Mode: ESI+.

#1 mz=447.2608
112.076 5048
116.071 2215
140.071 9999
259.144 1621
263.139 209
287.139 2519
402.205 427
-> The ion is C23H35N4O5+. Possibly formed in the source. tR 2.6 min.
Peaks:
287.139 = C16H19N2O3+
259.144 = C15H19N2O2+
140.071 = C7H10NO2+
116.071 = C5H10NO2+
112.076 = C6H10NO+

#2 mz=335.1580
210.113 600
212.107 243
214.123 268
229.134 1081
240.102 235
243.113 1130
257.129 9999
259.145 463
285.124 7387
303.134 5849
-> Unknown. tR 2.8 min.

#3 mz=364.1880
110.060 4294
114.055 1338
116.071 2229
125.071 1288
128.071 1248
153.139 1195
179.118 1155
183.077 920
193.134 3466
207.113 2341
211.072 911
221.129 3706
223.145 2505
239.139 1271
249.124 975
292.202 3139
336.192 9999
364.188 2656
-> The ion is C18H26N3O5+. tR 2.7 min.
Peaks:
364.188 = precursor
336.192 = C17H26N3O4+ (CO lost)
292.202 = C16H26N3O2+ (C2O3 lost)
249.124 = C13H17N2O3+
239.139 = C12H19N2O3+
223.145 = C12H19N2O2+
221.129 = C12H17N2O2+
211.072 = C9H11N2O4+
207.113 = C11H15N2O2+
193.134 = C11H17N2O+
183.077 = C8H11N2O3+
179.118 = C10H15N2O+
153.139 = C9H17N2+
128.071 = C6H10NO2+
125.071 = C6H9N2O+
116.071 = C5H10NO2+
114.055 = C5H8NO2+
110.060 = C6H8NO+

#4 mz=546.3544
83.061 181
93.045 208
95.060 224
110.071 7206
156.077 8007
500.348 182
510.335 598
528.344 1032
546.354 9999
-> Ion C30H48N3O6+, likely [M+H]+ of C30H47N3O6; structure open. Class: Steroids and steroid derivatives. tR 2.6 min.
Peaks:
546.354 = precursor
528.344 = C30H46N3O5+ (H2O lost)
510.335 = C30H44N3O4+ (2 H2O lost)
156.077 = C6H10N3O2+
110.071 = C5H8N3+
Ranked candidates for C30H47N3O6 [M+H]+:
His-CA, CC(CCC(=O)NC(Cc1cnc[nH]1)C(=O)O)C1CCC2C3C(O)CC4CC(O)CCC4(C)C3CC(O)C12C: 0.14
His-bMCA, CC(CCC(=O)NC(Cc1cnc[nH]1)C(=O)O)C1CCC2C3C(O)C(O)C4CC(O)CCC4(C)C3CCC12C (in silico): 0.08
none of these: 0.78

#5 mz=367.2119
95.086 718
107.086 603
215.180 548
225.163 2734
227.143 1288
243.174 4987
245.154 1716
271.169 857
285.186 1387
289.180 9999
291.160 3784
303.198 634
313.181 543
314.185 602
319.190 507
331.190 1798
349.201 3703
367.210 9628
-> The ion is C20H31O6+. tR 2.6 min.
Peaks:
367.210 = precursor
349.201 = C20H29O5+ (H2O lost)
331.190 = C20H27O4+ (2 H2O lost)
319.190 = C19H27O4+ (CH4O2 lost)
313.181 = C20H25O3+ (3 H2O lost)
291.160 = C17H23O4+ (C3H8O2 lost)
289.180 = C18H25O3+ (C2H6O3 lost)
285.186 = C19H25O2+ (CH6O4 lost)
271.169 = C18H23O2+ (C2H8O4 lost)
245.154 = C16H21O2+
243.174 = C17H23O+
225.163 = C17H21+
215.180 = C16H23+
107.086 = C8H11+
95.086 = C7H11+

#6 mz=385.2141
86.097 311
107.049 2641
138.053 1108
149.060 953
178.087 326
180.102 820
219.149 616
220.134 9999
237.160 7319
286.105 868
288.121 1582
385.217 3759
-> The ion is C22H29N2O4+. tR 2.6 min.
Peaks:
385.217 = precursor
237.160 = C13H21N2O2+
220.134 = C13H18NO2+
219.149 = C13H19N2O+
180.102 = C10H14NO2+
149.060 = C9H9O2+
107.049 = C7H7O+

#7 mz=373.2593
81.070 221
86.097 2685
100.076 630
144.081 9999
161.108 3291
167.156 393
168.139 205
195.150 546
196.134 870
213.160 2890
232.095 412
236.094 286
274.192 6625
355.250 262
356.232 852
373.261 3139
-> Ion C21H33N4O2+, likely [M+H]+ of C21H32N4O2; structure open. Class: Carboxylic acids and derivatives. tR 2.7 min.
Peaks:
373.261 = precursor
356.232 = C21H30N3O2+ (NH3 lost)
274.192 = C16H24N3O+ (C5H9NO lost)
213.160 = C11H21N2O2+
196.134 = C11H18NO2+
161.108 = C10H13N2+
144.081 = C10H10N+
100.076 = C5H10NO+
86.097 = C5H12N+

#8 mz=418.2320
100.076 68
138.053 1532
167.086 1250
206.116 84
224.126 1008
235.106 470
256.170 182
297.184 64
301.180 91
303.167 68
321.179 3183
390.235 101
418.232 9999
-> Ion C20H33N3NaO5+, likely [M+Na]+ of C20H33N3O5; structure open. Class: Polypeptides. tR 2.6 min.
Peaks:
418.232 = precursor
321.179 = C15H26N2NaO4+ (C5H7NO lost)
256.170 = C17H22NO+
235.106 = C10H16N2NaO3+
224.126 = C10H19NNaO3+
167.086 = C13H11+
138.053 = C5H9NNaO2+
Ranked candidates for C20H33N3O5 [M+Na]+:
CCCC(=O)NC(C(=O)N1CCCC1C(=O)N1CCCC1C(=O)O)C(C)CC (in silico): 0.14
CCC(C)C(=O)NC(C(=O)N1CCCC1C(=O)N1CCCC1C(=O)O)C(C)C (in silico): 0.04
CCC(C)C(NC(=O)C(C)C)C(=O)N1CCCC1C(=O)N1CCCC1C(=O)O (in silico): 0.03
none of these: 0.79

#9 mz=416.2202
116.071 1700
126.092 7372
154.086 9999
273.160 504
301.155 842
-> Ion C22H30N3O5+, likely [M+H]+ of C22H29N3O5; structure open. tR 2.8 min.
Peaks:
301.155 = C17H21N2O3+
273.160 = C16H21N2O2+
154.086 = C8H12NO2+
126.092 = C7H12NO+
116.071 = C5H10NO2+

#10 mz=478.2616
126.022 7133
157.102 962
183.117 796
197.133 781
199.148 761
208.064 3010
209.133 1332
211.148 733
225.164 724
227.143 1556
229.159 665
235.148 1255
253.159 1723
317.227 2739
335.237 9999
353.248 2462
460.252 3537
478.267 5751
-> No confident match or formula. tR 2.7 min.

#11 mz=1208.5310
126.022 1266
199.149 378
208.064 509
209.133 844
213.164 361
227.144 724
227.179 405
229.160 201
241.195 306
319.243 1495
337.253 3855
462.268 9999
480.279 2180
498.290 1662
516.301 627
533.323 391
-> Unassigned. tR 2.8 min.

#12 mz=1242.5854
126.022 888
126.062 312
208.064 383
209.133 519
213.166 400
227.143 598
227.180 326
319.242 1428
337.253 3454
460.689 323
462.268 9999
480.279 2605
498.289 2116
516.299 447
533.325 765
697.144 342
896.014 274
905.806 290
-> Not annotated. tR 2.8 min.

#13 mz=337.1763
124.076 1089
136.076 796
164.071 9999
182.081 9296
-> The ion is C17H25N2O5+. Another ion of the same compound would help confirm this. tR 2.6 min.
Peaks:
182.081 = C9H12NO3+
164.071 = C9H10NO2+
136.076 = C8H10NO+
124.076 = C7H10NO+

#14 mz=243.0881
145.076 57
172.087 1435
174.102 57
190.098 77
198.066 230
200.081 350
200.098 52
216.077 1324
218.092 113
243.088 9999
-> C12H10N4O2, seen as [M+H]+. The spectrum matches lumichrome, Cc1cc2nc3[nH]c(=O)[nH]c(=O)c3nc2cc1C (MSI level 2). tR 2.6 min.
Peaks:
243.088 = precursor
216.077 = C11H10N3O2+ (HCN lost)
198.066 = C11H8N3O+ (CH3NO lost)
172.087 = C10H10N3+ (C2HNO2 lost)

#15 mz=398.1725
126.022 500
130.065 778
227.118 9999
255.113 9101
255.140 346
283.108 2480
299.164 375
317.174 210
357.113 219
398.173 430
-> Ion C21H24N3O5+, likely [M+H]+ of C21H23N3O5; structure open. Class: Carboxylic acids and derivatives. tR 2.7 min.
Peaks:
398.173 = precursor
283.108 = C16H15N2O3+
255.113 = C15H15N2O2+
227.118 = C14H15N2O+
130.065 = C9H8N+

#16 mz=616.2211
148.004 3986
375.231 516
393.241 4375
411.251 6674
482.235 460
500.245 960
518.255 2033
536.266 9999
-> Ion C26H43NNaO10S2+, likely [M+Na]+ of C26H43NO10S2; structure open. Class: Steroids and steroid derivatives. tR 2.7 min.
Peaks:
536.266 = C26H43NNaO7S+ (SO3 lost)
518.255 = C26H41NNaO6S+ (H2O4S lost)
482.235 = C22H37NNaO9+
411.251 = C24H36NaO4+
Ranked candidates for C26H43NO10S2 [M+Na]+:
CC(CCC(=O)NCCS(=O)(=O)O)C1CCC2C3C(=O)CC4CC(OS(=O)(=O)O)CCC4(C)C3CC(O)C12C (in silico): 0.07
CC(CCC(=O)NCCS(=O)(=O)O)C1CCC2C3C(OS(=O)(=O)O)CC4CC(=O)CCC4(C)C3CC(O)C12C (in silico): 0.04
none of these: 0.89

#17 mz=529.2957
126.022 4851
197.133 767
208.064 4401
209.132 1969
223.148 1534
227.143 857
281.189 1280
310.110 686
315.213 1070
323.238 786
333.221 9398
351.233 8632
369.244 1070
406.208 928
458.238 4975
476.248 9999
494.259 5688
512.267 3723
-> Ion C26H45N2O7S+, likely [M+NH4]+ of C26H41NO7S; structure open. Class: Steroids and steroid derivatives. tR 2.6 min.
Peaks:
512.267 = C26H42NO7S+ (NH3 lost)
494.259 = C26H40NO6S+ (H2O + NH3 lost)
476.248 = C26H38NO5S+ (2 H2O + NH3 lost)
458.238 = C26H36NO4S+ (H9NO3 lost)
369.244 = C24H33O3+
310.110 = C15H20NO4S+
281.189 = C12H29N2O3S+
227.143 = C16H19O+
208.064 = C7H14NO4S+
197.133 = C15H17+
126.022 = C2H8NO3S+
Ranked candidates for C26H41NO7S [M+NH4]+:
CC(CCC(=O)NCCS(=O)(=O)O)C1CCC2C3C(=O)CC4CC(=O)CCC4(C)C3CC(O)C12C (in silico): 0.13
none of these: 0.87

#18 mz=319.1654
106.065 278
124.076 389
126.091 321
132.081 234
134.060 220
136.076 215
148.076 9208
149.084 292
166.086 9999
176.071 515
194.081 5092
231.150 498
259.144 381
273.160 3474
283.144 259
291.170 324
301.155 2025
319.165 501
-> The ion is C17H23N2O4+. tR 2.7 min.
Peaks:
319.165 = precursor
301.155 = C17H21N2O3+ (H2O lost)
273.160 = C16H21N2O2+ (CH2O2 lost)
231.150 = C14H19N2O+ (C3H4O3 lost)
194.081 = C10H12NO3+
176.071 = C10H10NO2+
166.086 = C9H12NO2+
148.076 = C9H10NO+

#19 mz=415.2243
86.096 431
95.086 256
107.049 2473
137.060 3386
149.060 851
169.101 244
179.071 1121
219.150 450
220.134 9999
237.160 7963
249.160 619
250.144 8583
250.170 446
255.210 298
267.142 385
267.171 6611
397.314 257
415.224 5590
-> Ion C23H31N2O5+, likely [M+H]+ of C23H30N2O5; structure open. Class: Phenols. tR 2.6 min.
Peaks:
415.224 = precursor
267.171 = C14H23N2O3+
250.144 = C14H20NO3+
249.160 = C14H21N2O2+
237.160 = C13H21N2O2+
220.134 = C13H18NO2+
219.150 = C13H19N2O+
179.071 = C10H11O3+
149.060 = C9H9O2+
137.060 = C8H9O2+
107.049 = C7H7O+
86.096 = C5H12N+
Ranked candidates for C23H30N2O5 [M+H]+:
COc1cc(CCC(=O)NCCCCNC(=O)CCc2ccc(O)cc2)ccc1O (in silico): 0.20
none of these: 0.80

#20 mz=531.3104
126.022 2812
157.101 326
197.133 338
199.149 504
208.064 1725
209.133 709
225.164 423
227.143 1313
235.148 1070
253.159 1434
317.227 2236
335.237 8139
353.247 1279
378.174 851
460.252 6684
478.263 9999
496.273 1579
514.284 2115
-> Ion C26H47N2O7S+, likely [M+NH4]+ of C26H43NO7S; structure open. Class: Steroids and steroid derivatives. tR 2.7 min.
Peaks:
514.284 = C26H44NO7S+ (NH3 lost)
496.273 = C26H42NO6S+ (H2O + NH3 lost)
478.263 = C26H40NO5S+ (2 H2O + NH3 lost)
460.252 = C26H38NO4S+ (H9NO3 lost)
227.143 = C16H19O+
225.164 = C17H21+
208.064 = C7H14NO4S+
199.149 = C15H19+
126.022 = C2H8NO3S+
Ranked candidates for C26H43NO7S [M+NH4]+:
7-oxo-taurodeoxycholate, CC(CCC(=O)NCCS(=O)(=O)O)C1CCC2C3C(=O)CC4CC(O)CCC4(C)C3CC(O)C12C: 0.44
none of these: 0.56

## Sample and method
Organism or sample type: Mus musculus
Mass spectrometer: Q Exactive
Material: feces
Dataset: IHCair BSH mouse fecal QE
